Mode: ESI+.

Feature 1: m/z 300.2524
{283.2601, 4.87} / {282.2785, 8.60} / {109.1013, 6.35} C8H13+
{95.0857, 11.24} C7H11+ / {90.0553, 100.00} C3H8NO2+ / {85.1015, 6.03} C6H13+
{83.0858, 5.14} C6H11+ / {81.0702, 11.02} C6H9+ / {71.0861, 13.94} C5H11+
{69.0704, 7.64} C5H9+ / {67.0547, 7.31} C5H7+ / {62.0607, 66.80} C2H8NO+
{57.0706, 21.97} C4H9+ / {55.0550, 4.28} C4H7+
Call: Ion C17H34NO3+, likely [M+H]+ of C17H33NO3; structure open. Class: Carboxylic acids and derivatives. Elutes at 3.1 min.

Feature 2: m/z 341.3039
{341.3041, 100.00} precursor / {123.1169, 1.97} C9H15+ / {111.1169, 1.52}
{109.1013, 5.64} C8H13+ / {97.1015, 5.34} C7H13+ / {95.0858, 13.93} C7H11+
{85.1016, 13.84} C6H13+ / {83.0859, 6.92} C6H11+ / {81.0703, 10.28} C6H9+
{71.0860, 26.95} C5H11+ / {69.0704, 8.31} C5H9+ / {67.0548, 8.58} C5H7+
{58.0739, 1.89} / {57.0705, 43.33} C4H9+ / {57.0342, 8.54} C3H5O+
{55.0549, 6.59} C4H7+
Call: The ion is C21H41O3+. Class: Glycerolipids. Elutes at 3.0 min.

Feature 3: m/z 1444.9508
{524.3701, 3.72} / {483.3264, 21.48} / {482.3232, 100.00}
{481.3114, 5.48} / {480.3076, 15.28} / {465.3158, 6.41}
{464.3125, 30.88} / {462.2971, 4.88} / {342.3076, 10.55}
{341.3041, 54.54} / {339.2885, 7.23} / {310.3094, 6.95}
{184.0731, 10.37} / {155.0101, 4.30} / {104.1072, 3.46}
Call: Not annotated. Elutes at 3.0 min.

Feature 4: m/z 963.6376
{483.3259, 16.22} / {482.3230, 77.44} / {465.3161, 8.18}
{464.3124, 43.65} C23H47NO6P+ / {421.2698, 6.76} C23H37N2O5+ / {342.3073, 17.94}
{341.3039, 100.00} C21H41O3+ / {310.3091, 12.59} / {184.0732, 11.09} C5H15NO4P+
{155.0101, 5.62} C3H8O5P+ / {109.1013, 3.66} / {98.9844, 6.32} H4O4P+
{97.1014, 3.65} / {95.0858, 7.89} C7H11+ / {86.0967, 4.33} C5H12N+
{85.1015, 6.76} C6H13+ / {83.0860, 3.58} / {81.0703, 5.29} C6H9+
{71.0861, 10.70} C5H11+ / {69.0704, 3.61} / {67.0548, 3.51}
Call: The ion is C46H97N2O14P2+. Class: Glycerophospholipids. Elutes at 3.2 min.

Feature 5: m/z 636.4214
{636.4222, 4.46} precursor / {185.0767, 4.96} / {184.0731, 100.00} C5H15NO4P+
{124.9997, 22.02} C2H6O4P+ / {86.0968, 31.49} C5H12N+ / {60.0814, 5.92} C3H10N+
Call: The ion is C32H63NO9P+. Class: Glycerophospholipids. Elutes at 3.1 min.

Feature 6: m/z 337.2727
{337.2726, 100.00} precursor / {149.0961, 5.33} C10H13O+ / {135.1165, 5.03} C10H15+
{133.1010, 8.24} C10H13+ / {123.1169, 7.53} C9H15+ / {121.1012, 9.97} C9H13+
{119.0856, 5.96} C9H11+ / {109.1013, 19.35} C8H13+ / {107.0856, 10.74} C8H11+
{105.0701, 7.22} C8H9+ / {97.1014, 9.36} C7H13+ / {95.0858, 50.98} C7H11+
{93.0702, 15.34} C7H9+ / {91.0545, 10.60} C7H7+ / {83.0859, 19.25} C6H11+
{81.0703, 64.16} C6H9+ / {79.0547, 17.93} C6H7+ / {69.0704, 38.38} C5H9+
{67.0548, 60.84} C5H7+ / {57.0705, 8.65} C4H9+ / {57.0341, 14.97} C3H5O+
{55.0549, 30.40} C4H7+
Call: The ion is C21H37O3+. Elutes at 3.2 min.

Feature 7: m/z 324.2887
{324.2890, 23.19} precursor / {303.1813, 6.35} / {293.2103, 29.57}
{186.2213, 11.58} C12H28N+ / {171.0136, 10.49} / {121.1013, 6.36} C9H13+
{109.1015, 12.45} C8H13+ / {107.0855, 8.47} C8H11+ / {105.0700, 6.91} C8H9+
{97.1013, 6.98} C7H13+ / {95.0858, 23.00} C7H11+ / {93.0702, 12.82} C7H9+
{91.0546, 8.61} C7H7+ / {83.0859, 11.79} C6H11+ / {81.0703, 30.88} C6H9+
{79.0547, 12.68} C6H7+ / {71.0861, 13.27} C5H11+ / {69.0704, 20.64} C5H9+
{67.0548, 29.76} C5H7+ / {62.0607, 100.00} C2H8NO+ / {57.0705, 14.36} C4H9+
{55.0549, 13.95} C4H7+
Call: NAE 18:2, C20H37NO2, [M+H]+; N-acylethanolamine by its class-specific fragments. Elutes at 3.1 min.

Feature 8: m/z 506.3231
{462.2661, 7.06} / {366.3077, 6.06} / {365.3040, 27.08} C23H41O3+
{184.0731, 25.20} C5H15NO4P+ / {163.0152, 21.89} C5H8O4P+ / {124.9998, 35.38} C2H6O4P+
{104.1072, 89.50} C5H14NO+ / {98.9845, 10.44} H4O4P+ / {95.0859, 10.26} C7H11+
{86.0968, 100.00} C5H12N+ / {85.1017, 3.99} / {83.0860, 4.59} C6H11+
{81.0703, 11.29} C6H9+ / {72.0813, 4.68} C4H10N+ / {71.0861, 7.12} C5H11+
{71.0735, 19.29} / {69.0704, 7.99} C5H9+ / {67.0548, 10.39} C5H7+
{62.0607, 7.04} C2H8NO+ / {60.0814, 9.19} C3H10N+ / {57.0706, 9.19} C4H9+
{55.0549, 7.68} C4H7+
Call: The ion is C25H49NO7P+. Class: Glycerophospholipids. Elutes at 3.0 min.

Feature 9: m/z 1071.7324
{550.3857, 21.45} / {548.3698, 8.20} / {546.3526, 6.19}
{525.3733, 3.80} / {524.3701, 29.05} / {522.3541, 3.26}
{185.0766, 3.63} / {184.0730, 100.00} C5H15NO4P+ / {124.9997, 25.12} C2H6O4P+
{104.1071, 71.00} C5H14NO+ / {98.9844, 3.68} / {86.0968, 42.09} C5H12N+
Call: [2M+H]+ of LPC 19:1, C27H54NO7P. This ion alone may not settle the call. Elutes at 3.1 min.

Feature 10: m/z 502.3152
{461.2621, 5.87} / {189.1118, 17.08} C9H17O4+ / {171.1013, 16.32} C9H15O3+
{153.0909, 6.59} C9H13O2+ / {149.0959, 28.61} C10H13O+ / {134.1044, 8.96}
{133.1011, 100.00} C10H13+ / {127.0753, 8.49} / {111.0805, 8.81}
{109.0649, 4.30} C7H9O+ / {105.0701, 5.81} C8H9+ / {93.0703, 4.66}
{91.0545, 21.89} C7H7+ / {85.0652, 8.78} C5H9O+ / {85.0287, 6.81}
{81.0703, 7.86} / {79.0547, 5.27} C6H7+ / {69.0704, 6.07}
{69.0340, 4.86} / {67.0549, 3.69} / {57.0705, 11.10}
{55.0549, 4.64}
Call: [M+NH4]+ of C29H40O6; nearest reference CCCc1ccc(C2OC(C(O)CO)C3OC(c4ccc(CCC)cc4)OC(CCC)C3O2)cc1, or a close isomer. Class: Benzenoids / Benzene and substituted derivatives. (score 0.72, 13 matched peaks). Elutes at 3.2 min.

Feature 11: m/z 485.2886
{342.3075, 16.21} / {149.0960, 3.28} C10H13O+ / {134.1043, 10.52}
{133.1010, 100.00} C10H13+ / {105.0701, 7.90} C8H9+ / {91.0545, 39.75} C7H7+
{62.0607, 4.48} / {57.0706, 5.35}
Call: C29H40O6, [M+H]+: c1(CCC)ccc(C2OC(CCC)C3OC(c4ccc(CCC)cc4)OC(C(O)CO)C3O2)cc1 or an isomer (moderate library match). Class: Benzenoids > Benzene and substituted derivatives. Elutes at 3.2 min.

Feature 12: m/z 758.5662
{185.0765, 3.74} / {184.0730, 100.00} C5H15NO4P+ / {124.9997, 20.80} C2H6O4P+
{98.9843, 3.41} / {86.0967, 30.44} C5H12N+ / {71.0734, 3.16}
{60.0814, 5.87} C3H10N+
Call: Level 3: PC 34:2 | C42H80NO8P | [M+H]+. Elutes at 3.1 min.

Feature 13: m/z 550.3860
{550.3862, 20.72} precursor / {532.3760, 3.48} / {185.0768, 5.72}
{184.0732, 100.00} C5H15NO4P+ / {124.9998, 29.30} C2H6O4P+ / {105.1105, 4.63}
{104.1072, 83.64} C5H14NO+ / {98.9844, 3.56} / {86.0968, 48.58} C5H12N+
{71.0735, 5.18} / {60.0814, 15.04} C3H10N+
Call: lysophosphatidylcholine; LPC 20:1; C28H56NO7P; [M+H]+. The chain is known only by its carbons and double bonds. Co-elutes with scan 9, which gives this ion as a fragment: possibly formed in the source. Elutes at 3.0 min.

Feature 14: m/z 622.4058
{622.4062, 7.33} precursor / {185.0763, 4.46} / {184.0730, 100.00} C5H15NO4P+
{124.9997, 22.62} C2H6O4P+ / {98.9844, 4.40} H4O4P+ / {86.0968, 33.89} C5H12N+
{71.0734, 3.30} / {60.0814, 6.98} C3H10N+
Call: Ion C31H61NO9P+, likely [M]+ of C31H61NO9P; structure open. Class: Glycerophospholipids. Elutes at 3.1 min.

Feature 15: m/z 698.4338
{185.0766, 4.73} / {184.0731, 100.00} / {124.9997, 21.67}
{98.9843, 3.34} / {86.0968, 31.15} C5H12N+ / {71.0734, 3.73}
{60.0814, 6.13} C3H10N+
Call: The ion is C35H66NNaO9P+. This ion alone may not settle the call. Elutes at 3.1 min.

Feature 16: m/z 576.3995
{576.4031, 16.48} precursor / {558.3905, 3.40} / {437.3239, 3.29}
{185.0765, 4.65} / {184.0731, 100.00} C5H15NO4P+ / {124.9998, 25.98} C2H6O4P+
{105.1105, 3.04} / {104.1072, 60.79} C5H14NO+ / {98.9845, 3.64}
{95.0859, 8.04} C7H11+ / {86.0968, 44.31} C5H12N+ / {83.0860, 3.03}
{81.0703, 9.00} C6H9+ / {71.0860, 3.08} / {71.0734, 4.74}
{69.0704, 3.92} / {67.0548, 8.07} C5H7+ / {60.0814, 13.28} C3H10N+
{57.0705, 4.94} C4H9+ / {55.0549, 3.38}
Call: Level 3: LPC 22:2 | C30H58NO7P | [M+H]+. The chain is known only by its carbons and double bonds. Elutes at 3.1 min.

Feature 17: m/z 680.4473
{185.0767, 5.63} / {184.0731, 100.00} C5H15NO4P+ / {124.9997, 20.70} C2H6O4P+
{98.9844, 3.06} / {86.0968, 29.39} C5H12N+ / {71.0734, 3.15}
{60.0814, 5.81} C3H10N+
Call: The ion is C34H67NO10P+. Class: Glycerophospholipids. Elutes at 3.2 min.

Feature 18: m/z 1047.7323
{1047.7329, 7.24} precursor / {525.3738, 17.20} / {524.3704, 73.68}
{506.3593, 6.11} C26H53NO6P+ / {185.0766, 4.12} / {184.0731, 100.00} C5H15NO4P+
{124.9998, 27.71} C2H6O4P+ / {105.1105, 3.62} / {104.1072, 91.11} C5H14NO+
{98.9844, 3.55} / {86.0968, 47.07} C5H12N+
Call: The ion is C52H109N2O14P2+. Class: Glycerophospholipids. Elutes at 3.0 min.

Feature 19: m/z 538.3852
{538.3859, 29.57} precursor / {520.3754, 5.64} C27H55NO6P+ / {185.0766, 4.47}
{184.0731, 100.00} C5H15NO4P+ / {124.9997, 28.91} C2H6O4P+ / {105.1104, 4.69}
{104.1072, 95.26} C5H14NO+ / {98.9843, 3.51} / {86.0968, 48.90} C5H12N+
{71.0735, 5.40} / {60.0814, 16.05} C3H10N+
Call: Level 3: LPC 19:0 | C27H56NO7P | [M+H]+. Elutes at 3.1 min.

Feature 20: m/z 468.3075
{466.3286, 61.91} / {449.3214, 19.74} / {448.3181, 31.18}
{327.2884, 67.33} C20H39O3+ / {313.3285, 20.08} / {313.2725, 25.51}
{312.3250, 48.63} / {295.3181, 41.36} / {294.3147, 100.00} C20H40N+
{155.0101, 36.60} C3H8O5P+ / {133.1011, 91.06} C10H13+ / {98.9844, 34.18} H4O4P+
{95.0858, 19.80} C7H11+ / {91.0546, 30.35} C7H7+ / {85.0288, 64.11} C4H5O2+
{84.0812, 33.81} C5H10N+ / {81.0703, 23.68} C6H9+ / {71.0860, 28.03} C5H11+
{69.0704, 19.90} C5H9+ / {67.0548, 17.79} C5H7+ / {62.0607, 40.70} C2H8NO+
{57.0706, 36.99} C4H9+
Call: The ion is C22H47NO7P+. Class: Glycerophospholipids. Elutes at 3.2 min.

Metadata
Source: Mus musculus
MS platform: Q Exactive Plus
Strain: C3H/HeJ
Material: liver
Treatment: infected, vehicle (water)
Time: 17 days after infection
Method: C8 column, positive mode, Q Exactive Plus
Health: acute Chagas disease
Title: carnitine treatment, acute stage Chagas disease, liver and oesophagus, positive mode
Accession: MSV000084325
